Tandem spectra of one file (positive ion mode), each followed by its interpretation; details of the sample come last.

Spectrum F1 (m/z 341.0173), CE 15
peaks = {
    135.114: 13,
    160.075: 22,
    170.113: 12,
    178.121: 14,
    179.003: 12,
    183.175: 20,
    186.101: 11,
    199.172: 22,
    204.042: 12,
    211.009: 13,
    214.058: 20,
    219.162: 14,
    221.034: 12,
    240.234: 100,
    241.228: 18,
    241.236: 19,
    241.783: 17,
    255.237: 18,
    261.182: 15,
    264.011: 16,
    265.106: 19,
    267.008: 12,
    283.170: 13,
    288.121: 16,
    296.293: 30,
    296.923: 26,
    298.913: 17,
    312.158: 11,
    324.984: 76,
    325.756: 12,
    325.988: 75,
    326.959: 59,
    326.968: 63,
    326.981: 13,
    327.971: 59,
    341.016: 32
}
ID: Unassigned. Eluted at 16.9 min.

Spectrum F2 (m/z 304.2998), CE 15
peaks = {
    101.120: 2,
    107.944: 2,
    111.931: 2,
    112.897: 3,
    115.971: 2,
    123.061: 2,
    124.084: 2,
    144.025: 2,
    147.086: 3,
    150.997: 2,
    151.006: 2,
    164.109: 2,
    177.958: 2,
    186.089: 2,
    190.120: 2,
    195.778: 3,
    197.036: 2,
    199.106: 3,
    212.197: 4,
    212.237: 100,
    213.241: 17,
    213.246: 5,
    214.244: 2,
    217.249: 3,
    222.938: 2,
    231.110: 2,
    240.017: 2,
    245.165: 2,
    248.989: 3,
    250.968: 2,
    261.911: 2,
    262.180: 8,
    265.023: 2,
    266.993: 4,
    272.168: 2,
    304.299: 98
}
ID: [M]+ of C21H38N: Benzododecinium, CCCCCCCCCCCC[N+](C)(C)Cc1ccccc1, or an isomer much like it. Likely class: Benzene and substituted derivatives. Eluted at 20.7 min.
Peak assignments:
  m/z 304.299 C21H38N+ precursor
  m/z 212.237 C14H30N+
Possible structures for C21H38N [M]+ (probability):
  Benzododecinium, CCCCCCCCCCCC[N+](C)(C)Cc1ccccc1, p=94%
  none of these, p=6%

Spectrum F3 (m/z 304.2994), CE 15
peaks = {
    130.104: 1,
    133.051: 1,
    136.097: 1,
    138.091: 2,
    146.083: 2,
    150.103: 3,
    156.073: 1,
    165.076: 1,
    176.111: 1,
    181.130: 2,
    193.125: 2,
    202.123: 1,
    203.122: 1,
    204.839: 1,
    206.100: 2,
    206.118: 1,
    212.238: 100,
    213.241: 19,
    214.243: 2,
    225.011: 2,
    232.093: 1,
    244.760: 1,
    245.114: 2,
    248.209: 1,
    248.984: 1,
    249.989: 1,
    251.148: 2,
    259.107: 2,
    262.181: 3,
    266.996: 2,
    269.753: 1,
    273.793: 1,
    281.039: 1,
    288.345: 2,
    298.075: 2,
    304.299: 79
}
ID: [M]+ of C21H38N: Benzododecinium, CCCCCCCCCCCC[N+](C)(C)Cc1ccccc1, or an isomer much like it. Likely class: Benzene and substituted derivatives. Eluted at 22.1 min.
Peak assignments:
  m/z 304.299 C21H38N+ precursor
  m/z 212.238 C14H30N+
Possible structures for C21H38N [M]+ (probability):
  Benzododecinium, CCCCCCCCCCCC[N+](C)(C)Cc1ccccc1, p=95%
  none of these, p=5%

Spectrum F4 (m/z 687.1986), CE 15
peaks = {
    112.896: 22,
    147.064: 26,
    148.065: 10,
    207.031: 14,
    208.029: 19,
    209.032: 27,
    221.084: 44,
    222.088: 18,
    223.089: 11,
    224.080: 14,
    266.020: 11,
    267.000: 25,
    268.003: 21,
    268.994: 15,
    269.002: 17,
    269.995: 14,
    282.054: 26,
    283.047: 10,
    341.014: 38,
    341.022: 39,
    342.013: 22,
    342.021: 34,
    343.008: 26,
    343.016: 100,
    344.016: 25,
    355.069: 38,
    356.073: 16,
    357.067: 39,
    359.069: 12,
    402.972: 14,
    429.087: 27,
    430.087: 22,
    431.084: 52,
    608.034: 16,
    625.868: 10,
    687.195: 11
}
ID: No annotation. Eluted at 22.7 min.

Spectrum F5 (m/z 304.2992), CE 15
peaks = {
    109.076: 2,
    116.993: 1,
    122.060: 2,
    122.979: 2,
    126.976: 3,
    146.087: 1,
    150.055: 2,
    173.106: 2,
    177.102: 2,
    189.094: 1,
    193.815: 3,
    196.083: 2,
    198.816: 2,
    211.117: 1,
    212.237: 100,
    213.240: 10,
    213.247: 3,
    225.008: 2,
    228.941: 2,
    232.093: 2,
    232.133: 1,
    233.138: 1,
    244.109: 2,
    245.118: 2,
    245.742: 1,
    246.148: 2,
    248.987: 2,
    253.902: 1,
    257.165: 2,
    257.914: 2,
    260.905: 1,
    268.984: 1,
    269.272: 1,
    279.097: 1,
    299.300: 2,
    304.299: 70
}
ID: [M]+ of C21H38N: Benzododecinium, CCCCCCCCCCCC[N+](C)(C)Cc1ccccc1, or an isomer much like it. Likely class: Benzene and substituted derivatives. Eluted at 23.2 min.
Peak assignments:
  m/z 304.299 C21H38N+ precursor
  m/z 212.237 C14H30N+
Possible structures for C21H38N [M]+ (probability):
  Benzododecinium, CCCCCCCCCCCC[N+](C)(C)Cc1ccccc1, p=93%
  none of these, p=7%

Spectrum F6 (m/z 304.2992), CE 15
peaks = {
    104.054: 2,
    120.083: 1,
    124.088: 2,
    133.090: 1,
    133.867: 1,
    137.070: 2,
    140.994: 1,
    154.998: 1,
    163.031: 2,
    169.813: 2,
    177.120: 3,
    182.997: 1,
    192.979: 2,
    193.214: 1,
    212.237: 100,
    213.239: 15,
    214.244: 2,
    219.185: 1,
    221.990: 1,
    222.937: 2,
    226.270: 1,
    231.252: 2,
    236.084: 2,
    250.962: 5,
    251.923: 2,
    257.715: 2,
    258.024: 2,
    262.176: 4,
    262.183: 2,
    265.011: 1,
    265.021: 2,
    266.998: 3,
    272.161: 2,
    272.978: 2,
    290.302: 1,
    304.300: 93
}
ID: [M]+ of C21H38N: Benzododecinium, CCCCCCCCCCCC[N+](C)(C)Cc1ccccc1, or an isomer much like it. Eluted at 23.5 min.
Peak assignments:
  m/z 304.300 C21H38N+ precursor
  m/z 212.237 C14H30N+
Possible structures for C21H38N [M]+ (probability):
  Benzododecinium, CCCCCCCCCCCC[N+](C)(C)Cc1ccccc1, p=95%
  none of these, p=5%

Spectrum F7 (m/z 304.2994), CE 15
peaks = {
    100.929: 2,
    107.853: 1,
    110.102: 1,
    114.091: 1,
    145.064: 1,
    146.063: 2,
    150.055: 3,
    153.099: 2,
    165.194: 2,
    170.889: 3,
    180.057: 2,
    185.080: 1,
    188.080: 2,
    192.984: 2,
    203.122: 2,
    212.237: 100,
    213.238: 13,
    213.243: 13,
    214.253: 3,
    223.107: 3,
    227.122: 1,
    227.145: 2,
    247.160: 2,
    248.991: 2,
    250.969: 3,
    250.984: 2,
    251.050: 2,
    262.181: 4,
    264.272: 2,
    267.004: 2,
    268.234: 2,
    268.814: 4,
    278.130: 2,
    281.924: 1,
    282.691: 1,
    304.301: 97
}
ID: [M]+ of C21H38N: Benzododecinium, CCCCCCCCCCCC[N+](C)(C)Cc1ccccc1, or an isomer much like it. Likely class: Benzene and substituted derivatives. Eluted at 24.3 min.
Peak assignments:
  m/z 304.301 C21H38N+ precursor
  m/z 212.237 C14H30N+
Possible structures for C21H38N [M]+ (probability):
  Benzododecinium, CCCCCCCCCCCC[N+](C)(C)Cc1ccccc1, p=94%
  none of these, p=6%

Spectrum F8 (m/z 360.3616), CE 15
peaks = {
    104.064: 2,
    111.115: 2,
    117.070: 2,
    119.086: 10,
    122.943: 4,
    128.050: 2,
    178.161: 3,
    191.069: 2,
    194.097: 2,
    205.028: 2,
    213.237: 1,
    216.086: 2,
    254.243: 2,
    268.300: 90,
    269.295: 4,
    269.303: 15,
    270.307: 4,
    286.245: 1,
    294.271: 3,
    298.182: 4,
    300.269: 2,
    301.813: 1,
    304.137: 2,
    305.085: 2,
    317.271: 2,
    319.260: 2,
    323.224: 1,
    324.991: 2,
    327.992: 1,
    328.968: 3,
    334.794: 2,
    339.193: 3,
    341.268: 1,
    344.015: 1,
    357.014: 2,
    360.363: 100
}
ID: The ion is C25H46N+. Likely class: Benzene and substituted derivatives. Eluted at 24.4 min.
Peak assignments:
  m/z 360.363 C25H46N+ precursor
  m/z 268.300 C18H38N+
  m/z 119.086 C9H11+

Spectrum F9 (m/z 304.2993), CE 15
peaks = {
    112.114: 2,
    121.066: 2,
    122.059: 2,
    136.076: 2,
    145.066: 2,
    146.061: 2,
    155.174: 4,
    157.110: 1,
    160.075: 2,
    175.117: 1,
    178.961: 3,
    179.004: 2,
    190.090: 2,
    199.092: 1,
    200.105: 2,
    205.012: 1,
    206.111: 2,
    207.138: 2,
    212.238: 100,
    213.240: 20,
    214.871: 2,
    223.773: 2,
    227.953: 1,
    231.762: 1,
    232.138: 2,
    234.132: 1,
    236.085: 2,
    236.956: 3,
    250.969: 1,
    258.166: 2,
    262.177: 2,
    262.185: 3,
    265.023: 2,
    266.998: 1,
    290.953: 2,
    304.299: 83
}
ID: [M]+ of C21H38N: Benzododecinium, CCCCCCCCCCCC[N+](C)(C)Cc1ccccc1, or an isomer much like it. Likely class: Benzene and substituted derivatives. Eluted at 24.6 min.
Peak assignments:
  m/z 304.299 C21H38N+ precursor
  m/z 212.238 C14H30N+
Possible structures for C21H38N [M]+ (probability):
  Benzododecinium, CCCCCCCCCCCC[N+](C)(C)Cc1ccccc1, p=94%
  none of these, p=6%

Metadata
MS platform: Waters SYNAPT G2-S
